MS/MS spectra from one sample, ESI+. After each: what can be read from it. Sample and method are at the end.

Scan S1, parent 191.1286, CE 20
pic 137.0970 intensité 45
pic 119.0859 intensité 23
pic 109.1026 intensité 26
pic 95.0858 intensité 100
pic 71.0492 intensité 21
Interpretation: Ion C9H19O4+, likely [M+H]+ of C9H18O4; structure open. RT = 5.0 min.
Structure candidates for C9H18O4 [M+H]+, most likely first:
- 3,8-dihydroxynonanoic acid, CC(O)CCCCC(O)CC(=O)O (8%)
- 3,9-dihydroxynonanoic acid, O=C(O)CC(O)CCCCCCO (3%)
- not listed (89%)
Assigned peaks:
- 71.0492 C4H7O+
- 95.0858 C7H11+ loss of C2H8O4
- 109.1026 C8H13+ loss of CH6O4
- 119.0859 C9H11+ loss of H8O4
- 137.0970 C9H13O+ loss of 3 H2O

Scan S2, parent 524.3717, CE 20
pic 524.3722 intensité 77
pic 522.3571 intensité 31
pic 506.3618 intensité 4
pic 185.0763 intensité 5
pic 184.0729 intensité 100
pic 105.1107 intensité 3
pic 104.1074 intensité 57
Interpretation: [M+H]+ of LPC 18:0, C26H54NO7P (rule-based lipid annotation). RT = 4.5 min.
Assigned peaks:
- 104.1074 C5H14NO+
- 184.0729 C5H15NO4P+
- 524.3722 C26H55NO7P+ precursor

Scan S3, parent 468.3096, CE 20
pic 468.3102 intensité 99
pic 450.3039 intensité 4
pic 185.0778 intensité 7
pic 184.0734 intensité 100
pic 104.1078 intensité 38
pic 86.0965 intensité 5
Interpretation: lysophosphatidylcholine; LPC 14:0; C22H46NO7P; [M+H]+. RT = 4.5 min.
Assigned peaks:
- 86.0965 C5H12N+
- 104.1078 C5H14NO+
- 184.0734 C5H15NO4P+
- 450.3039 C22H45NO6P+ loss of H2O
- 468.3102 C22H47NO7P+ precursor

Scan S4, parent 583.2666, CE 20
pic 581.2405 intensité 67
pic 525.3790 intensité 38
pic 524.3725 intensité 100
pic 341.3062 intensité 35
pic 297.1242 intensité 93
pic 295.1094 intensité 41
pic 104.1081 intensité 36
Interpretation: No confident match or formula. RT = 4.6 min

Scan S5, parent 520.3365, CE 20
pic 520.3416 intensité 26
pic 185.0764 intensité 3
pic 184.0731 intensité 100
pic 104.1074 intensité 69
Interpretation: C26H50NO7P, seen as [M+H]+: LPC 18:2. (lysophosphatidylcholine). RT = 4.6 min.
Assigned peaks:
- 104.1074 C5H14NO+
- 184.0731 C5H15NO4P+
- 520.3416 C26H51NO7P+ precursor

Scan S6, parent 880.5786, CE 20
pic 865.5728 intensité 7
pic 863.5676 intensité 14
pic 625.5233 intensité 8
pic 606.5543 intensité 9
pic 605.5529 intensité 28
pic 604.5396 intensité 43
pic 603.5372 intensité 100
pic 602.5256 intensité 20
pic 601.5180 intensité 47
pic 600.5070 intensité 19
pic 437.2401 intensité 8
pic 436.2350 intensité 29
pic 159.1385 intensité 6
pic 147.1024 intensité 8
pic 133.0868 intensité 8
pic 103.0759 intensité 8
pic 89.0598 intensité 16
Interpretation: No confident match or formula. RT = 3.2 min

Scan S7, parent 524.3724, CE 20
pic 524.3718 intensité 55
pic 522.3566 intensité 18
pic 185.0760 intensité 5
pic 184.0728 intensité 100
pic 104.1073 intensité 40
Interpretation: lysophosphatidylcholine; LPC 18:0; C26H54NO7P; [M+H]+. The spectrum gives chain length, not branching or attachment site. RT = 4.4 min.
Assigned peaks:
- 104.1073 C5H14NO+
- 184.0728 C5H15NO4P+
- 524.3718 C26H55NO7P+ precursor

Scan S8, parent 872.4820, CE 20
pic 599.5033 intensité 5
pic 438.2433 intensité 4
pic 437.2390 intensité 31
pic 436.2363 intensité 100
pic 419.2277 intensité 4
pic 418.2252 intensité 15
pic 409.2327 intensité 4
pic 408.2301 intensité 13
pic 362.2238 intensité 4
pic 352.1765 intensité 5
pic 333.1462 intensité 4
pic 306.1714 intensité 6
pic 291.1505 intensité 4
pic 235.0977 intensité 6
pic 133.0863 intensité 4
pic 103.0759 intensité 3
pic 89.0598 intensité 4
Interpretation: Unknown. RT = 3.4 min

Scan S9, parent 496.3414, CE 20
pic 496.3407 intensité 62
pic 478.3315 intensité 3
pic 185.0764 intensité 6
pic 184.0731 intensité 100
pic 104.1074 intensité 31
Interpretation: lysophosphatidylcholine; LPC 16:0; C24H50NO7P; [M+H]+. RT = 4.4 min.
Assigned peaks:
- 104.1074 C5H14NO+
- 184.0731 C5H15NO4P+
- 496.3407 C24H51NO7P+ precursor

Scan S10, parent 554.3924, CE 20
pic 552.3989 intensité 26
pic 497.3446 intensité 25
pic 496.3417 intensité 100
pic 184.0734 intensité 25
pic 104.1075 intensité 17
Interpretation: No confident match or formula. RT = 4.4 min

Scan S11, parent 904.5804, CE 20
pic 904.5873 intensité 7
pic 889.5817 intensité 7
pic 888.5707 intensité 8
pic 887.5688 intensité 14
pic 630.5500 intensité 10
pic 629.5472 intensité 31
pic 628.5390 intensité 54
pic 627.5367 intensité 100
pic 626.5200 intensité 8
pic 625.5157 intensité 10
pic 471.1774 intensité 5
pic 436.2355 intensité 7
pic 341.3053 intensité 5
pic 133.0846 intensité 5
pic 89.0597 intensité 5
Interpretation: Ion formula C47H87NO13P+; adduct and structure open. Likely class: Glycerophospholipids. RT = 3.1 min.
Assigned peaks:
- 341.3053 C21H41O3+
- 627.5367 C41H71O4+
- 628.5390 C37H75NO4P+
- 887.5688 C47H84O13P+ loss of NH3
- 904.5873 C47H87NO13P+ precursor

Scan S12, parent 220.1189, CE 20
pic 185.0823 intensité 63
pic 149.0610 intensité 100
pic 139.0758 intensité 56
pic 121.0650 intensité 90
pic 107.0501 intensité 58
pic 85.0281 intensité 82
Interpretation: Ion C9H18NO5+, likely [M+NH4]+ of C9H14O5; structure open. RT = 4.7 min.
Assigned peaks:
- 85.0281 C4H5O2+
- 107.0501 C7H7O+
- 121.0650 C8H9O+ loss of CH9NO4
- 139.0758 C8H11O2+ loss of CH7NO3
- 149.0610 C9H9O2+ loss of H9NO3
- 185.0823 C9H13O4+ loss of H2O + NH3

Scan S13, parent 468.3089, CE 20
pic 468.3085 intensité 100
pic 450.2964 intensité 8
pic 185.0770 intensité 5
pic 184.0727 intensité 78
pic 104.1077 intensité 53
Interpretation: Ion formula C22H47NO7P+; adduct and structure open. Likely class: Glycerophospholipids. RT = 4.8 min.
Assigned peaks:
- 104.1077 C5H14NO+
- 184.0727 C5H15NO4P+
- 450.2964 C22H45NO6P+ loss of H2O
- 468.3085 C22H47NO7P+ precursor

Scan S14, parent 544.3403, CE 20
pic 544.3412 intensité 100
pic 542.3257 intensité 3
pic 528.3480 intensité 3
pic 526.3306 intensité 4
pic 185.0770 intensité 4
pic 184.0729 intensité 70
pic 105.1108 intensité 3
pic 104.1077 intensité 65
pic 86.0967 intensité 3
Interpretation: Ion formula C26H52NNaO7P+; adduct and structure open. Likely class: Glycerophospholipids. Another ion of the same compound would help confirm this. RT = 4.5 min.
Assigned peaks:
- 86.0967 C5H12N+
- 104.1077 C5H14NO+
- 526.3306 C26H50NNaO6P+ loss of H2O
- 544.3412 C26H52NNaO7P+ precursor

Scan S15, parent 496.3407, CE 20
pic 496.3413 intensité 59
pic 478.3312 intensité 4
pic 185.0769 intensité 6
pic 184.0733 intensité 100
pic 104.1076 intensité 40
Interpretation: [M+H]+ of LPC 16:0, C24H50NO7P (rule-based lipid annotation). Possibly an in-source product of S10. RT = 4.4 min.
Assigned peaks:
- 104.1076 C5H14NO+
- 184.0733 C5H15NO4P+
- 496.3413 C24H51NO7P+ precursor

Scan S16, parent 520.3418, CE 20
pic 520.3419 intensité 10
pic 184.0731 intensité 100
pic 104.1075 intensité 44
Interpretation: [M+H]+ of LPC 18:2, C26H50NO7P (rule-based lipid annotation). The chain is known only by its carbons and double bonds. RT = 4.4 min.
Assigned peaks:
- 104.1075 C5H14NO+
- 184.0731 C5H15NO4P+
- 520.3419 C26H51NO7P+ precursor

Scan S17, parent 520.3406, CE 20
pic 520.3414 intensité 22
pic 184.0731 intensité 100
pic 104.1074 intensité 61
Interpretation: [M+H]+ of LPC 18:2, C26H50NO7P (rule-based lipid annotation). RT = 4.5 min.
Assigned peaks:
- 104.1074 C5H14NO+
- 184.0731 C5H15NO4P+
- 520.3414 C26H51NO7P+ precursor

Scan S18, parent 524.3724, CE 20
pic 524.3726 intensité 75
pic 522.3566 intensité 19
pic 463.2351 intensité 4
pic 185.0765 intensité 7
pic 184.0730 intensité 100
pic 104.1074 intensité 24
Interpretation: [M+H]+ of LPC 18:0, C26H54NO7P (rule-based lipid annotation). The spectrum gives chain length, not branching or attachment site. RT = 4.3 min.
Assigned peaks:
- 104.1074 C5H14NO+
- 184.0730 C5H15NO4P+
- 524.3726 C26H55NO7P+ precursor

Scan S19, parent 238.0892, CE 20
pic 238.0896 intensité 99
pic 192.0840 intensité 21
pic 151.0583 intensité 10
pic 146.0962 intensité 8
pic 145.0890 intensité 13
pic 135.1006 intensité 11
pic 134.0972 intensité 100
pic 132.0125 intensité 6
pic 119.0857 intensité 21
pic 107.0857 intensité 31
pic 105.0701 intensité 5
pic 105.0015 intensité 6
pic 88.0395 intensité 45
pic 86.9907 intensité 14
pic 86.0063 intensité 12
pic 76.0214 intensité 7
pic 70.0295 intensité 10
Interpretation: Ion formula C12H16NO2S+; adduct and structure open. Likely class: Carboxylic acids and derivatives. RT = 3.4 min.
Assigned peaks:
- 70.0295 C3H4NO+
- 76.0214 C2H6NS+
- 86.0063 C3H4NS+
- 86.9907 C3H3OS+
- 88.0395 C3H6NO2+
- 105.0015 C3H5O2S+
- 105.0701 C8H9+
- 107.0857 C8H11+
- 119.0857 C9H11+
- 132.0125 C4H6NO2S+
- 134.0972 C9H12N+
- 146.0962 C10H12N+ loss of C2H4O2S
- 151.0583 C9H11S+ loss of C3H5NO2
- 192.0840 C11H14NS+ loss of CH2O2
- 238.0896 C12H16NO2S+ precursor

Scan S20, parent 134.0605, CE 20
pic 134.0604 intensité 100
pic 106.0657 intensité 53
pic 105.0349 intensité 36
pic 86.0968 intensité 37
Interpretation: Ion formula C8H8NO+; adduct and structure open. RT = 3.9 min.
Structure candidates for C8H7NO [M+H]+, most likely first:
- 3-hydroxyindole, Oc1c[nH]c2ccccc12 (11%)
- 2-Oxindole, O=C1Cc2ccccc2N1 (8%)
- Isoindolin-1-one, OC1=NCc2ccccc21 (5%)
- 4,5-dihydrocyclopenta[c]pyridin-3-one, O=C1CC2=C(C=CC2)C=N1 (4%)
- 5-hydroxyindole, Oc1ccc2[nH]ccc2c1 (4%)
- not listed (68%)
Assigned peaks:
- 105.0349 C7H5O+ loss of CH3N
- 106.0657 C7H8N+ loss of CO
- 134.0604 C8H8NO+ precursor

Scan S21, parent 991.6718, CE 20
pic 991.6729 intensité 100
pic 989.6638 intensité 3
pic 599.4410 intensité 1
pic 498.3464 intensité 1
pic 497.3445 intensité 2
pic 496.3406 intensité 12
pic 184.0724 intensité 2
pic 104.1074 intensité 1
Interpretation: Ion formula C48H101N2O14P2+; adduct and structure open. Likely class: Glycerophospholipids. RT = 4.4 min.
Assigned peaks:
- 104.1074 C5H14NO+
- 184.0724 C5H15NO4P+
- 991.6729 C48H101N2O14P2+ precursor

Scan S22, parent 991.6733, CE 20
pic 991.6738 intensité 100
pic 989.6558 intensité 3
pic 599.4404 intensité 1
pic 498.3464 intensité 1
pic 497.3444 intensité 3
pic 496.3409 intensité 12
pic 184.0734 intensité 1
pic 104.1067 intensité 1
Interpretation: Ion formula C48H101N2O14P2+; adduct and structure open. Likely class: Glycerophospholipids. RT = 4.4 min.
Assigned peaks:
- 104.1067 C5H14NO+
- 184.0734 C5H15NO4P+
- 991.6738 C48H101N2O14P2+ precursor

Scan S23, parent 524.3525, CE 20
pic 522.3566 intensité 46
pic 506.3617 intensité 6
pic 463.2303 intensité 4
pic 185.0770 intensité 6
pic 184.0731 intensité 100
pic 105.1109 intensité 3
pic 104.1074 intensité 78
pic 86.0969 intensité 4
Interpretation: Unknown. RT = 5.3 min

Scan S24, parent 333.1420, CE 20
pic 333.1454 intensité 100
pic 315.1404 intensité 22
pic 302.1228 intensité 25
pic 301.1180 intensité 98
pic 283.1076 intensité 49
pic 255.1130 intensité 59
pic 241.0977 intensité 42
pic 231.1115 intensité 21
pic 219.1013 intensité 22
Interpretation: Ion C17H21N2O5+, likely [M+H]+ of C17H20N2O5; structure open. RT = 3.2 min.
Assigned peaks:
- 219.1013 C13H15O3+
- 231.1115 C13H15N2O2+
- 241.0977 C14H13N2O2+ loss of C3H8O3
- 255.1130 C15H15N2O2+ loss of C2H6O3
- 283.1076 C16H15N2O3+ loss of CH6O2
- 301.1180 C16H17N2O4+ loss of CH4O
- 333.1454 C17H21N2O5+ precursor

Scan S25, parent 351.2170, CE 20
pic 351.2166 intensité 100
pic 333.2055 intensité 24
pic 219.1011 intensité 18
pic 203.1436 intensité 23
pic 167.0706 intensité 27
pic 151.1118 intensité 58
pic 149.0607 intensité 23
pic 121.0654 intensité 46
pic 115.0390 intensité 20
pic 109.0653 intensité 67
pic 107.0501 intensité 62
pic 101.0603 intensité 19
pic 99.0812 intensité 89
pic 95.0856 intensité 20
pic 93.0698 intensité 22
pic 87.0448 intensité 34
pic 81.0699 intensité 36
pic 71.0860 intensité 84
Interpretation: Ion C20H31O5+, likely [M+H]+ of C20H30O5; structure open. RT = 3.1 min.
Structure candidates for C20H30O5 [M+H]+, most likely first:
- 15-dehydro-prostaglandin I2, CCCCCC(=O)C=CC1C(O)CC2OC(=CCCCC(=O)O)CC21 (26%)
- CCCCCC(=O)CCC1=C(CC2OC2CCCC(=O)O)C(=O)CC1 (in silico) (3%)
- not listed (71%)
Assigned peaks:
- 71.0860 C5H11+
- 81.0699 C6H9+
- 87.0448 C4H7O2+
- 93.0698 C7H9+
- 95.0856 C7H11+
- 99.0812 C6H11O+
- 101.0603 C5H9O2+
- 107.0501 C7H7O+
- 109.0653 C7H9O+
- 115.0390 C5H7O3+
- 121.0654 C8H9O+
- 149.0607 C9H9O2+
- 151.1118 C10H15O+
- 167.0706 C9H11O3+
- 203.1436 C14H19O+
- 219.1011 C13H15O3+
- 333.2055 C20H29O4+ loss of H2O
- 351.2166 C20H31O5+ precursor

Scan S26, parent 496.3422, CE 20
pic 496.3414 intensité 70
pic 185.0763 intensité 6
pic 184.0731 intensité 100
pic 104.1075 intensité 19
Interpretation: LPC 16:0, C24H50NO7P, [M+H]+; lysophosphatidylcholine by its class-specific fragments. Branching and the place of the chain on the backbone are not determined. RT = 4.3 min.
Assigned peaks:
- 104.1075 C5H14NO+
- 184.0731 C5H15NO4P+
- 496.3414 C24H51NO7P+ precursor

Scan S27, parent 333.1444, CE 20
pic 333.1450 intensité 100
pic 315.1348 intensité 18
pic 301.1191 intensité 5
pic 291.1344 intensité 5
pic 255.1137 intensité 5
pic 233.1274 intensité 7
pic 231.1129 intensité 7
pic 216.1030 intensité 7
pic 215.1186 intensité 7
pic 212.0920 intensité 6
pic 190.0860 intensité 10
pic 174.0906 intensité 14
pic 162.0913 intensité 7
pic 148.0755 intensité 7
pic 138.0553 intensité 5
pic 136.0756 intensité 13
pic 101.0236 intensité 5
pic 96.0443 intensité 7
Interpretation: Best ion formula, uncertain: C17H21N2O5+. RT = 3.3 min.
Assigned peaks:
- 96.0443 C5H6NO+
- 101.0236 C4H5O3+
- 136.0756 C8H10NO+
- 138.0553 C7H8NO2+
- 148.0755 C9H10NO+
- 162.0913 C10H12NO+
- 174.0906 C11H12NO+
- 190.0860 C11H12NO2+
- 212.0920 C10H14NO4+
- 215.1186 C13H15N2O+
- 216.1030 C13H14NO2+
- 231.1129 C13H15N2O2+
- 233.1274 C13H17N2O2+
- 255.1137 C15H15N2O2+ loss of C2H6O3
- 291.1344 C15H19N2O4+ loss of C2H2O
- 301.1191 C16H17N2O4+ loss of CH4O
- 315.1348 C17H19N2O4+ loss of H2O
- 333.1450 C17H21N2O5+ precursor

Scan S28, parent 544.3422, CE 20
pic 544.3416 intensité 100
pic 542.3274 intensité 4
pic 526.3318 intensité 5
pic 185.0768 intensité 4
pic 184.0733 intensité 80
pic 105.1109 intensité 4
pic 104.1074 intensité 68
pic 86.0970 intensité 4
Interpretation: Ion formula C26H52NNaO7P+; adduct and structure open. Likely class: Glycerophospholipids. Another ion of the same compound would help confirm this. RT = 4.5 min.
Assigned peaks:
- 86.0970 C5H12N+
- 104.1074 C5H14NO+
- 526.3318 C26H50NNaO6P+ loss of H2O
- 544.3416 C26H52NNaO7P+ precursor

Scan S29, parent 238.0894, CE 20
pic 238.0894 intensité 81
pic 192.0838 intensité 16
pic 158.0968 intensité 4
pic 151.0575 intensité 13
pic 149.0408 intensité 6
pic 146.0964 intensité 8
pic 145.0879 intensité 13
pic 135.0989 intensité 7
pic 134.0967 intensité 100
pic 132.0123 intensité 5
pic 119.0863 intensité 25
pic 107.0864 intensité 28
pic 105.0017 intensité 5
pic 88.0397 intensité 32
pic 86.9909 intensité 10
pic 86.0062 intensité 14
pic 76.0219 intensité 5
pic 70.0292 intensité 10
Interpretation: Ion formula C12H16NO2S+; adduct and structure open. Likely class: Carboxylic acids and derivatives. RT = 3.4 min.
Assigned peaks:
- 70.0292 C3H4NO+
- 76.0219 C2H6NS+
- 86.0062 C3H4NS+
- 86.9909 C3H3OS+
- 88.0397 C3H6NO2+
- 105.0017 C3H5O2S+
- 107.0864 C8H11+
- 119.0863 C9H11+
- 132.0123 C4H6NO2S+
- 134.0967 C9H12N+
- 146.0964 C10H12N+ loss of C2H4O2S
- 149.0408 C9H9S+ loss of C3H7NO2
- 151.0575 C9H11S+ loss of C3H5NO2
- 158.0968 C11H12N+ loss of CH4O2S
- 192.0838 C11H14NS+ loss of CH2O2
- 238.0894 C12H16NO2S+ precursor

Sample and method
Species: Homo sapiens
Mass spectrometer: Bruker Impact II QqTOF
Clinical group: compensated NAFLD-related cirrhosis
Material: serum
Method: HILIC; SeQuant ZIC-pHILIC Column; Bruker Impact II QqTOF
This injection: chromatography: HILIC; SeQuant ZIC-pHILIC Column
Dataset: Cirrhosis-related metabolomics study
Repository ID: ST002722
